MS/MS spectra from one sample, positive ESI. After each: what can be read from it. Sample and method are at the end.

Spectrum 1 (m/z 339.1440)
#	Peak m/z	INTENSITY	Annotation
1	339.1425	1.000	C17H23O7+ precursor
2	321.1347	0.309	C17H21O6+
3	303.1598	0.115
4	303.1232	0.256	C17H19O5+
5	293.1383	0.247	C16H21O5+
6	275.1281	0.325	C16H19O4+
7	272.0925	0.275
8	261.1120	0.128	C15H17O4+
9	257.1178	0.224	C16H17O3+
10	248.9411	0.129
11	247.1328	0.157	C15H19O3+
12	233.1176	0.147	C14H17O3+
13	231.1381	0.136	C15H19O2+
14	229.1227	0.208	C15H17O2+
15	215.1074	0.163	C14H15O2+
16	201.1280	0.119	C14H17O+
17	187.1123	0.188	C13H15O+
18	173.0964	0.156	C12H13O+
19	171.1171	0.122	C13H15+
20	159.1173	0.116	C12H15+
21	157.1012	0.115	C12H13+
22	123.0806	0.121
-> C17H23O7+; most likely C17H22O7 as [M+H]+. No structure assigned. (p = 0.94). tR 4.8 min.

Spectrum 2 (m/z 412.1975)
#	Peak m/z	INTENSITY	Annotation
1	412.2034	0.482
2	395.1786	0.614
3	395.1241	0.522
4	394.1488	0.234
5	377.1609	1.000	C20H25O7+
6	377.1226	0.644
7	359.1495	0.806	C20H23O6+
8	359.1116	0.286
9	349.1654	0.360	C19H25O6+
10	349.1282	0.460	C18H21O7+
11	341.1389	0.268	C20H21O5+
12	331.1548	0.635	C19H23O5+
13	331.1176	0.467	C18H19O6+
14	317.1386	0.251	C18H21O5+
15	313.1438	0.450	C19H21O4+
16	313.1072	0.248	C18H17O5+
17	303.1601	0.192	C18H23O4+
18	303.1232	0.252	C17H19O5+
19	295.1349	0.193
20	285.1487	0.300	C18H21O3+
21	285.1126	0.218	C17H17O4+
22	243.1394	0.198
-> C20H30NO8+; most likely C20H26O8 as [M+NH4]+. No structure assigned. (p = 0.96). tR 4.8 min.

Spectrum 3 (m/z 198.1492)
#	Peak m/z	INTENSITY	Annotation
1	198.1490	0.344	C11H20NO2+ precursor
2	181.1013	0.058
3	181.0861	0.182
4	181.0503	0.056
5	180.1388	0.098	C11H18NO+
6	180.1101	0.136
7	170.1542	0.508	C10H20NO+
8	166.0863	0.091
9	153.0913	0.172	C9H13O2+
10	152.1434	0.054	C10H18N+
11	152.1068	0.360	C9H14NO+
12	139.0756	0.045	C8H11O2+
13	138.0910	0.134	C8H12NO+
14	134.1048	0.057
15	124.0759	0.050	C7H10NO+
16	110.0601	0.060	C6H8NO+
17	108.0891	0.046
18	107.0857	0.057	C8H11+
19	106.0649	0.045	C7H8N+
20	97.0651	0.079	C6H9O+
21	91.0544	1.000	C7H7+
22	88.1123	0.043	C5H14N+
-> The ion is C11H20NO2+. (p = 0.98). tR 4.8 min.

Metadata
Source given for the study: environmental samples
Acquired on: Q Exactive
Material: seawater dissolved organic matter extract
Extract: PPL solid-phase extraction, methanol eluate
Setting: dark incubation experiment
Data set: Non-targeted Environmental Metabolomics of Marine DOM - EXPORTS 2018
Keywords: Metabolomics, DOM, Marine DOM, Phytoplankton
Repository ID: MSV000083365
